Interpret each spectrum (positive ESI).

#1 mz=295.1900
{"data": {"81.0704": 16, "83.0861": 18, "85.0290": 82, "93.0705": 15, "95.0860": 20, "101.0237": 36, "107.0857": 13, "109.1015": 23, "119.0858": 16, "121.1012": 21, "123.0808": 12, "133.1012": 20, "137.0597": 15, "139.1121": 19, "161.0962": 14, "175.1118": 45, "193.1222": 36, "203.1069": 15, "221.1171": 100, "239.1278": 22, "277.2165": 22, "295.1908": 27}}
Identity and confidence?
Ion C17H27O4+, likely [M+H]+ of C17H26O4; structure open. It comes off at 9.5 min.
Peak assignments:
m/z 295.1908 C17H27O4+ (precursor)
m/z 239.1278 C13H19O4+ (C4H8 lost)
m/z 221.1171 C13H17O3+ (C4H10O lost)
m/z 193.1222 C12H17O2+
m/z 175.1118 C12H15O+
m/z 161.0962 C11H13O+
m/z 139.1121 C9H15O+
m/z 137.0597 C8H9O2+
m/z 123.0808 C8H11O+
m/z 119.0858 C9H11+
m/z 109.1015 C8H13+
m/z 107.0857 C8H11+
m/z 101.0237 C4H5O3+
m/z 95.0860 C7H11+
m/z 93.0705 C7H9+
m/z 85.0290 C4H5O2+
m/z 83.0861 C6H11+
m/z 81.0704 C6H9+

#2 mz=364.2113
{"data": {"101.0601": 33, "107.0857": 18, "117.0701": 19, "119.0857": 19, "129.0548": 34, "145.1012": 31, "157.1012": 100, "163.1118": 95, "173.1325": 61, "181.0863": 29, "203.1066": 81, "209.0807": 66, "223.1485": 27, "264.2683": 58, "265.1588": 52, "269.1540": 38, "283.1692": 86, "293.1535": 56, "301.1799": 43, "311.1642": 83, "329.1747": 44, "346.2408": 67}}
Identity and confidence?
Ion C20H30NO5+, likely [M+NH4]+ of C20H26O5; structure open. It comes off at 9.9 min.
Peak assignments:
m/z 329.1747 C20H25O4+ (H2O + NH3 lost)
m/z 311.1642 C20H23O3+ (2 H2O + NH3 lost)
m/z 301.1799 C19H25O3+ (CH5NO2 lost)
m/z 293.1535 C20H21O2+ (H9NO3 lost)
m/z 283.1692 C19H23O2+ (CH7NO3 lost)
m/z 269.1540 C18H21O2+ (C2H9NO3 lost)
m/z 265.1588 C19H21O+ (CH9NO4 lost)
m/z 223.1485 C17H19+
m/z 209.0807 C11H13O4+
m/z 203.1066 C13H15O2+
m/z 181.0863 C10H13O3+
m/z 173.1325 C13H17+
m/z 163.1118 C11H15O+
m/z 157.1012 C12H13+
m/z 129.0548 C6H9O3+
m/z 119.0857 C9H11+
m/z 117.0701 C9H9+
m/z 107.0857 C8H11+
m/z 101.0601 C5H9O2+

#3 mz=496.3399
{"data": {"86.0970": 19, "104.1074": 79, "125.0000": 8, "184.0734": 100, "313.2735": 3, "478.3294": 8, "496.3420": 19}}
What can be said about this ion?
[M+H]+ of LPC 16:0, C24H50NO7P (rule-based lipid annotation). It comes off at 10.2 min.
Peak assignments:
m/z 496.3420 C24H51NO7P+ (precursor)
m/z 478.3294 C24H49NO6P+ (H2O lost)
m/z 184.0734 C5H15NO4P+
m/z 125.0000 C2H6O4P+
m/z 104.1074 C5H14NO+
m/z 86.0970 C5H12N+

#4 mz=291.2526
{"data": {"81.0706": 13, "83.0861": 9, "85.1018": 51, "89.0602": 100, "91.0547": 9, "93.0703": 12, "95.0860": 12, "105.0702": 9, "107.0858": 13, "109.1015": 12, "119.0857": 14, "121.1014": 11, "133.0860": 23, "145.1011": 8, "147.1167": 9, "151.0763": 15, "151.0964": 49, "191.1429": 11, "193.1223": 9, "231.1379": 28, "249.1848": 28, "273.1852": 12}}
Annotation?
Ion C16H35O4+, likely [M+H]+ of C16H34O4; structure open. It comes off at 10.1 min.
Peak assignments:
m/z 151.0964 C6H15O4+
m/z 147.1167 C11H15+
m/z 119.0857 C9H11+
m/z 109.1015 C8H13+
m/z 107.0858 C8H11+
m/z 105.0702 C8H9+
m/z 95.0860 C7H11+
m/z 93.0703 C7H9+
m/z 91.0547 C7H7+
m/z 85.1018 C6H13+
m/z 83.0861 C6H11+
m/z 81.0706 C6H9+
Structure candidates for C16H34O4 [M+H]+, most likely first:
2-[2-(2-decoxyethoxy)ethoxy]ethanol, CCCCCCCCCCOCCOCCOCCO 0.27
2-[2-[2-(8-methylnonoxy)ethoxy]ethoxy]ethanol, CC(C)CCCCCCCOCCOCCOCCO 0.04
not listed 0.69

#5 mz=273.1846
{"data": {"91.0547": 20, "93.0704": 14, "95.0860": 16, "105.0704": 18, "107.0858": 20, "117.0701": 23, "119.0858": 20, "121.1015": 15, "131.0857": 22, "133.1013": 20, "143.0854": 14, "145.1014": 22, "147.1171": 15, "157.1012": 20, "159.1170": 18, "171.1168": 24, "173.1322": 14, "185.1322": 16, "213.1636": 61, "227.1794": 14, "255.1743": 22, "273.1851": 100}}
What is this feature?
The ion is C18H25O2+. It comes off at 10.1 min.
Peak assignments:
m/z 273.1851 C18H25O2+ (precursor)
m/z 255.1743 C18H23O+ (H2O lost)
m/z 227.1794 C17H23+ (CH2O2 lost)
m/z 213.1636 C16H21+ (C2H4O2 lost)
m/z 185.1322 C14H17+ (C4H8O2 lost)
m/z 173.1322 C13H17+
m/z 171.1168 C13H15+
m/z 159.1170 C12H15+
m/z 157.1012 C12H13+
m/z 147.1171 C11H15+
m/z 143.0854 C11H11+
m/z 131.0857 C10H11+
m/z 119.0858 C9H11+
m/z 117.0701 C9H9+
m/z 107.0858 C8H11+
m/z 105.0704 C8H9+
m/z 95.0860 C7H11+
m/z 93.0704 C7H9+
m/z 91.0547 C7H7+

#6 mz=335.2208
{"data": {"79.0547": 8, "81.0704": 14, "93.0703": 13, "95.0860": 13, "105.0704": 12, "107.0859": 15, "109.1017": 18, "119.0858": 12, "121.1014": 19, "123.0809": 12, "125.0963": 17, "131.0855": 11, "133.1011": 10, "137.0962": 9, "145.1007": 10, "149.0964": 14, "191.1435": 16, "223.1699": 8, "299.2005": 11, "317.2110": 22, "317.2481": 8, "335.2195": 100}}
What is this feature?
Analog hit: FA 18:2;O3 | [M+H-2H2O]+ | delta +42.0106 | +C2H2O. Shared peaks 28, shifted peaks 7. Ion formula C20H31O4+. The scaffold is a hypothesis. It comes off at 9.9 min.
Peak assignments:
m/z 335.2195 C20H31O4+ (precursor)
m/z 317.2110 C20H29O3+ (H2O lost)
m/z 299.2005 C20H27O2+ (2 H2O lost)
m/z 191.1435 C13H19O+
m/z 149.0964 C10H13O+
m/z 137.0962 C9H13O+
m/z 131.0855 C10H11+
m/z 125.0963 C8H13O+
m/z 123.0809 C8H11O+
m/z 119.0858 C9H11+
m/z 109.1017 C8H13+
m/z 107.0859 C8H11+
m/z 105.0704 C8H9+
m/z 95.0860 C7H11+
m/z 93.0703 C7H9+
m/z 81.0704 C6H9+
m/z 79.0547 C6H7+

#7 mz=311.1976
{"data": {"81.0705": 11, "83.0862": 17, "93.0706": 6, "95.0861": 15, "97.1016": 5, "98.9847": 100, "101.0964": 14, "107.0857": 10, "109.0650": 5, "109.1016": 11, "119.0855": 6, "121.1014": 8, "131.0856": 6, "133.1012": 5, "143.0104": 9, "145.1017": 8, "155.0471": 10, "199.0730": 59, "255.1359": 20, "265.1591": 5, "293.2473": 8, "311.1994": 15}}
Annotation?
Ion C14H32O5P+, likely [M+H]+ of C14H31O5P; structure open. It comes off at 10.2 min.
Peak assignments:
m/z 311.1994 C14H32O5P+ (precursor)
m/z 255.1359 C10H24O5P+ (C4H8 lost)
m/z 199.0730 C6H16O5P+
m/z 155.0471 C4H12O4P+
m/z 143.0104 C2H8O5P+
m/z 131.0856 C10H11+
m/z 119.0855 C9H11+
m/z 109.1016 C8H13+
m/z 109.0650 C7H9O+
m/z 107.0857 C8H11+
m/z 101.0964 C6H13O+
m/z 98.9847 H4O4P+
m/z 97.1016 C7H13+
m/z 95.0861 C7H11+
m/z 93.0706 C7H9+
m/z 83.0862 C6H11+
m/z 81.0705 C6H9+
Structure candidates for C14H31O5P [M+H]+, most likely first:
CCCCOCCOP(=O)(OCCCC)OCCCC (in silico) 0.21
not listed 0.79

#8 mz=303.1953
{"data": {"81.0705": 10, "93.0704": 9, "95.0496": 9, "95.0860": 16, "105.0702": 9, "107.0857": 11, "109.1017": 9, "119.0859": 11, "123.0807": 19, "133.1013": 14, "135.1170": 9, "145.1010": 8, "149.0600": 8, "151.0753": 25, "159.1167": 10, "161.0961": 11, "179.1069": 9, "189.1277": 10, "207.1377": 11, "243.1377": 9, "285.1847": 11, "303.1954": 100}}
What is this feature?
The ion is C19H27O3+. It comes off at 9.9 min.
Peak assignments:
m/z 303.1954 C19H27O3+ (precursor)
m/z 285.1847 C19H25O2+ (H2O lost)
m/z 243.1377 C16H19O2+ (C3H8O lost)
m/z 207.1377 C13H19O2+ (C6H8O lost)
m/z 189.1277 C13H17O+
m/z 179.1069 C11H15O2+
m/z 161.0961 C11H13O+
m/z 159.1167 C12H15+
m/z 151.0753 C9H11O2+
m/z 149.0600 C9H9O2+
m/z 135.1170 C10H15+
m/z 123.0807 C8H11O+
m/z 119.0859 C9H11+
m/z 109.1017 C8H13+
m/z 107.0857 C8H11+
m/z 105.0702 C8H9+
m/z 95.0860 C7H11+
m/z 95.0496 C6H7O+
m/z 93.0704 C7H9+
m/z 81.0705 C6H9+

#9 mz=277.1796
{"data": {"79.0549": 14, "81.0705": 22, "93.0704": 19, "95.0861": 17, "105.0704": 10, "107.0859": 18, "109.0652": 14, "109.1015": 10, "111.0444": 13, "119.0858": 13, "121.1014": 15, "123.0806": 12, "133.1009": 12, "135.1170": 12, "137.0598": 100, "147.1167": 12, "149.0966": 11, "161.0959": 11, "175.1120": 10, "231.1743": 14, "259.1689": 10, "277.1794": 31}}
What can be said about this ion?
The ion is C17H25O3+. It comes off at 9.8 min.
Peak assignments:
m/z 277.1794 C17H25O3+ (precursor)
m/z 231.1743 C16H23O+ (CH2O2 lost)
m/z 175.1120 C12H15O+
m/z 161.0959 C11H13O+
m/z 149.0966 C10H13O+
m/z 147.1167 C11H15+
m/z 137.0598 C8H9O2+
m/z 135.1170 C10H15+
m/z 123.0806 C8H11O+
m/z 119.0858 C9H11+
m/z 111.0444 C6H7O2+
m/z 109.1015 C8H13+
m/z 109.0652 C7H9O+
m/z 107.0859 C8H11+
m/z 105.0704 C8H9+
m/z 95.0861 C7H11+
m/z 93.0704 C7H9+
m/z 81.0705 C6H9+
m/z 79.0549 C6H7+

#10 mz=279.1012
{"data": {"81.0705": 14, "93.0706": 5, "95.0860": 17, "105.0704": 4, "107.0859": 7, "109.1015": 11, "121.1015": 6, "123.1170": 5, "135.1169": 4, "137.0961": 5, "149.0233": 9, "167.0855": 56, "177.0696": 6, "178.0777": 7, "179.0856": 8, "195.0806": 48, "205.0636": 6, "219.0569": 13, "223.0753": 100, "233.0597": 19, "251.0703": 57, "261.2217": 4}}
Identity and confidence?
The ion is C18H15O3+. It comes off at 10.2 min.
Peak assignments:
m/z 251.0703 C16H11O3+ (C2H4 lost)
m/z 233.0597 C16H9O2+ (C2H6O lost)
m/z 223.0753 C15H11O2+ (C3H4O lost)
m/z 195.0806 C14H11O+ (C4H4O2 lost)
m/z 179.0856 C14H11+
m/z 177.0696 C14H9+
m/z 167.0855 C13H11+
m/z 149.0233 C8H5O3+
m/z 93.0706 C7H9+
m/z 81.0705 C6H9+

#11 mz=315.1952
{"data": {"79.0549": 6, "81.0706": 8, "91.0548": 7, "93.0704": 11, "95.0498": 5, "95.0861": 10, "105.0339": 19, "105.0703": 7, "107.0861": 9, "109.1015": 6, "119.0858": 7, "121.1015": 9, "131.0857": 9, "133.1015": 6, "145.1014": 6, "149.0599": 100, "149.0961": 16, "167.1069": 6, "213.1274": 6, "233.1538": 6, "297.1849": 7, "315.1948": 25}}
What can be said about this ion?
The ion is C20H27O3+. It comes off at 9.8 min.
Peak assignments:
m/z 315.1948 C20H27O3+ (precursor)
m/z 297.1849 C20H25O2+ (H2O lost)
m/z 233.1538 C15H21O2+ (C5H6O lost)
m/z 213.1274 C15H17O+
m/z 167.1069 C10H15O2+
m/z 149.0961 C10H13O+
m/z 149.0599 C9H9O2+
m/z 131.0857 C10H11+
m/z 119.0858 C9H11+
m/z 109.1015 C8H13+
m/z 107.0861 C8H11+
m/z 105.0703 C8H9+
m/z 105.0339 C7H5O+
m/z 95.0861 C7H11+
m/z 95.0498 C6H7O+
m/z 93.0704 C7H9+
m/z 91.0548 C7H7+
m/z 81.0706 C6H9+
m/z 79.0549 C6H7+

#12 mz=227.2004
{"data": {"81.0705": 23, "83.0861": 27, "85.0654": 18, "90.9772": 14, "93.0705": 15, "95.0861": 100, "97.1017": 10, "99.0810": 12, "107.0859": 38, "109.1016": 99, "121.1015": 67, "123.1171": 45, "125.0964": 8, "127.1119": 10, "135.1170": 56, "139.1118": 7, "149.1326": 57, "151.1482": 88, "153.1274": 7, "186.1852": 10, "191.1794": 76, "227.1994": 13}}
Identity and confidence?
The ion is C14H27O2+. It comes off at 9.6 min.
Peak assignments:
m/z 227.1994 C14H27O2+ (precursor)
m/z 191.1794 C14H23+ (2 H2O lost)
m/z 153.1274 C10H17O+ (C4H10O lost)
m/z 151.1482 C11H19+ (C3H8O2 lost)
m/z 149.1326 C11H17+ (C3H10O2 lost)
m/z 139.1118 C9H15O+ (C5H12O lost)
m/z 127.1119 C8H15O+
m/z 125.0964 C8H13O+
m/z 123.1171 C9H15+
m/z 109.1016 C8H13+
m/z 107.0859 C8H11+
m/z 99.0810 C6H11O+
m/z 97.1017 C7H13+
m/z 95.0861 C7H11+
m/z 93.0705 C7H9+
m/z 85.0654 C5H9O+
m/z 83.0861 C6H11+
m/z 81.0705 C6H9+

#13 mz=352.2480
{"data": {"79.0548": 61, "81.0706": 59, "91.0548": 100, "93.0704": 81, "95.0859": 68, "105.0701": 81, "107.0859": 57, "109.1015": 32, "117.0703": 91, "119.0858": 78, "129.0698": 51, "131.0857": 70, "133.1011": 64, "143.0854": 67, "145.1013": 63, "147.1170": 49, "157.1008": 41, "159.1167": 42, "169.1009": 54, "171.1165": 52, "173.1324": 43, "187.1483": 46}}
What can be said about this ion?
Ion C20H34NO4+, likely [M+NH4]+ of C20H30O4; structure open. It comes off at 9.3 min.
Peak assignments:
m/z 187.1483 C14H19+
m/z 173.1324 C13H17+
m/z 171.1165 C13H15+
m/z 169.1009 C13H13+
m/z 159.1167 C12H15+
m/z 157.1008 C12H13+
m/z 147.1170 C11H15+
m/z 143.0854 C11H11+
m/z 131.0857 C10H11+
m/z 129.0698 C10H9+
m/z 119.0858 C9H11+
m/z 117.0703 C9H9+
m/z 109.1015 C8H13+
m/z 107.0859 C8H11+
m/z 105.0701 C8H9+
m/z 95.0859 C7H11+
m/z 93.0704 C7H9+
m/z 91.0548 C7H7+
m/z 81.0706 C6H9+
m/z 79.0548 C6H7+

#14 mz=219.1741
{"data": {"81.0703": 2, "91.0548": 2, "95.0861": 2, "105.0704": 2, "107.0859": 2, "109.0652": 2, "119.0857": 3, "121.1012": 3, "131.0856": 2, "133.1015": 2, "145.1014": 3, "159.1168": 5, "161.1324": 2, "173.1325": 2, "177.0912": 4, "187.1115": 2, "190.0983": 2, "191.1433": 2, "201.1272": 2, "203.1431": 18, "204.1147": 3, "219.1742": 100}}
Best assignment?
The ion is C15H23O+. It comes off at 9.7 min.
Peak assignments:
m/z 219.1742 C15H23O+ (precursor)
m/z 203.1431 C14H19O+ (CH4 lost)
m/z 191.1433 C13H19O+ (C2H4 lost)
m/z 173.1325 C13H17+ (C2H6O lost)
m/z 161.1324 C12H17+ (C3H6O lost)
m/z 159.1168 C12H15+ (C3H8O lost)
m/z 131.0856 C10H11+ (C5H12O lost)
m/z 119.0857 C9H11+
m/z 109.0652 C7H9O+
m/z 107.0859 C8H11+
m/z 105.0704 C8H9+
m/z 95.0861 C7H11+
m/z 91.0548 C7H7+
m/z 81.0703 C6H9+

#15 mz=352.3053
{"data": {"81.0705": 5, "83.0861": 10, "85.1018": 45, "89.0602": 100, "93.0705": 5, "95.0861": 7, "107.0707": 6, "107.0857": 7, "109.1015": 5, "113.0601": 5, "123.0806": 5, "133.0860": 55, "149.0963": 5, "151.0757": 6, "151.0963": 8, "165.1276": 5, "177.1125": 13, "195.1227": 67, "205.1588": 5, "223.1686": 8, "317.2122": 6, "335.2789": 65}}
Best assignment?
Ion C18H42NO5+, likely [M+NH4]+ of C18H38O5; structure open. Likely class: Organooxygen compounds. It comes off at 10.1 min.
Peak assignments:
m/z 335.2789 C18H39O5+ (NH3 lost)
m/z 195.1227 C8H19O5+
m/z 165.1276 C11H17O+
m/z 151.0963 C6H15O4+
m/z 149.0963 C10H13O+
m/z 123.0806 C8H11O+
m/z 113.0601 C6H9O2+
m/z 109.1015 C8H13+
m/z 107.0857 C8H11+
m/z 107.0707 C4H11O3+
m/z 95.0861 C7H11+
m/z 93.0705 C7H9+
m/z 85.1018 C6H13+
m/z 83.0861 C6H11+
m/z 81.0705 C6H9+
Structure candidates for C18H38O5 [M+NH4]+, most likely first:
2-[2-[2-(2-decoxyethoxy)ethoxy]ethoxy]ethanol, CCCCCCCCCCOCCOCCOCCOCCO 0.37
2-[2-[2-[2-(8-methylnonoxy)ethoxy]ethoxy]ethoxy]ethanol, CC(C)CCCCCCCOCCOCCOCCOCCO 0.05
not listed 0.58

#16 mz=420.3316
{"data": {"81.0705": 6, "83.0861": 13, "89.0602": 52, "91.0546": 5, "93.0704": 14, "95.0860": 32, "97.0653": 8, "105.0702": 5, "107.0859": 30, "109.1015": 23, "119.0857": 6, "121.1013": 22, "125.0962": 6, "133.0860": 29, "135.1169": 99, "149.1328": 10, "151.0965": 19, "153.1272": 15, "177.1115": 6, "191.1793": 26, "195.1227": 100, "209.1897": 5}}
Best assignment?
Ion C22H46NO6+, likely [M+NH4]+ of C22H42O6; structure open. It comes off at 9.7 min.
Peak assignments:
m/z 209.1897 C14H25O+
m/z 195.1227 C8H19O5+
m/z 191.1793 C14H23+
m/z 153.1272 C10H17O+
m/z 151.0965 C6H15O4+
m/z 149.1328 C11H17+
m/z 135.1169 C10H15+
m/z 125.0962 C8H13O+
m/z 119.0857 C9H11+
m/z 109.1015 C8H13+
m/z 107.0859 C8H11+
m/z 105.0702 C8H9+
m/z 97.0653 C6H9O+
m/z 95.0860 C7H11+
m/z 93.0704 C7H9+
m/z 91.0546 C7H7+
m/z 83.0861 C6H11+
m/z 81.0705 C6H9+

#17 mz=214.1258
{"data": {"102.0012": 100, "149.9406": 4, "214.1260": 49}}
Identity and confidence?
Octhilinone, CCCCCCCCn1sccc1=O; C11H19NOS, [M+H]+. No standard was run. It comes off at 9.7 min.
Peak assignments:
m/z 214.1260 C11H20NOS+ (precursor)
m/z 102.0012 C3H4NOS+
Structure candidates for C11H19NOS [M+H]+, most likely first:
Octhilinone, CCCCCCCCn1sccc1=O 0.93
2-octoxy-1,3-thiazole, CCCCCCCCOc1nccs1 0.03
not listed 0.04

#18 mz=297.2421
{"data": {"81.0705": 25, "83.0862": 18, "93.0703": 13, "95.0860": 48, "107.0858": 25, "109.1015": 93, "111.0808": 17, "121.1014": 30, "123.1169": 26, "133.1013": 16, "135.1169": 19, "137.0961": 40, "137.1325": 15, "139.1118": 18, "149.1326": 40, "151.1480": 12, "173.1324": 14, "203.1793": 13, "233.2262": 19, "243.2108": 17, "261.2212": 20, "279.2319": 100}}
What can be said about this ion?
The ion is C18H33O3+. It comes off at 10.2 min.
Peak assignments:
m/z 279.2319 C18H31O2+ (H2O lost)
m/z 261.2212 C18H29O+ (2 H2O lost)
m/z 243.2108 C18H27+ (3 H2O lost)
m/z 233.2262 C17H29+ (CH2O2 + H2O lost)
m/z 203.1793 C15H23+ (C3H10O3 lost)
m/z 151.1480 C11H19+
m/z 149.1326 C11H17+
m/z 139.1118 C9H15O+
m/z 137.1325 C10H17+
m/z 137.0961 C9H13O+
m/z 135.1169 C10H15+
m/z 123.1169 C9H15+
m/z 111.0808 C7H11O+
m/z 109.1015 C8H13+
m/z 107.0858 C8H11+
m/z 95.0860 C7H11+
m/z 93.0703 C7H9+
m/z 83.0862 C6H11+
m/z 81.0705 C6H9+

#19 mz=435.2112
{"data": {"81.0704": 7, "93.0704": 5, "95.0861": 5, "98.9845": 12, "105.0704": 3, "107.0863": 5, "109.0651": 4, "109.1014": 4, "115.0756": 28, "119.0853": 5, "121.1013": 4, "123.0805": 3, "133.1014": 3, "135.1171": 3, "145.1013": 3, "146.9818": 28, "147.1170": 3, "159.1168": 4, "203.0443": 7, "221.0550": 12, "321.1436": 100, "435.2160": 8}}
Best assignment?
Ion C18H37NaO8P+, likely [M+Na]+ of C18H37O8P; structure open. Likely class: Organic phosphoric acids and derivatives. It comes off at 10.1 min.
Peak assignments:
m/z 435.2160 C18H37NaO8P+ (precursor)
m/z 321.1436 C12H27NaO6P+
m/z 221.0550 C6H15NaO5P+
m/z 203.0443 C6H13NaO4P+
m/z 159.1168 C12H15+
m/z 146.9818 C2H5NaO4P+
m/z 119.0853 C9H11+
m/z 115.0756 C6H11O2+
m/z 109.0651 C7H9O+
m/z 107.0863 C8H11+
m/z 95.0861 C7H11+
m/z 93.0704 C7H9+
m/z 81.0704 C6H9+
Structure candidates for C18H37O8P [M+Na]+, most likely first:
bis(2-butoxyethyl) 2-(4-oxobutoxy)ethyl phosphate, CCCCOCCOP(=O)(OCCOCCCC)OCCOCCCC=O 0.11
CCCCOCCOP(=O)(OCCOCCCC)OCCOC(=O)CCC (in silico) 0.08
CCCCOCCOP(=O)(OCCOCCCC)OCCOC(=O)C(C)C (in silico) 0.03
not listed 0.78

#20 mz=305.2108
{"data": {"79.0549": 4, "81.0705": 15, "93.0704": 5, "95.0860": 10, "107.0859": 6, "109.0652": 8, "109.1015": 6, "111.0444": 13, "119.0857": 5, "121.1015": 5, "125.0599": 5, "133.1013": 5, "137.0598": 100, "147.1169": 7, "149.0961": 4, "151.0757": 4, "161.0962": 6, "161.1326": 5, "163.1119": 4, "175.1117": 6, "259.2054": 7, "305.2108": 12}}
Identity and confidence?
The ion is C19H29O3+. It comes off at 9.7 min.
Peak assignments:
m/z 305.2108 C19H29O3+ (precursor)
m/z 259.2054 C18H27O+ (CH2O2 lost)
m/z 175.1117 C12H15O+
m/z 163.1119 C11H15O+
m/z 161.1326 C12H17+
m/z 161.0962 C11H13O+
m/z 149.0961 C10H13O+
m/z 147.1169 C11H15+
m/z 137.0598 C8H9O2+
m/z 125.0599 C7H9O2+
m/z 119.0857 C9H11+
m/z 111.0444 C6H7O2+
m/z 109.1015 C8H13+
m/z 109.0652 C7H9O+
m/z 107.0859 C8H11+
m/z 95.0860 C7H11+
m/z 93.0704 C7H9+
m/z 81.0705 C6H9+

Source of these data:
Source given for the study: environmental samples
Acquired on: Q Exactive
Sample: material: seawater dissolved organic matter; method: DDA acquisition, positive mode
Dataset: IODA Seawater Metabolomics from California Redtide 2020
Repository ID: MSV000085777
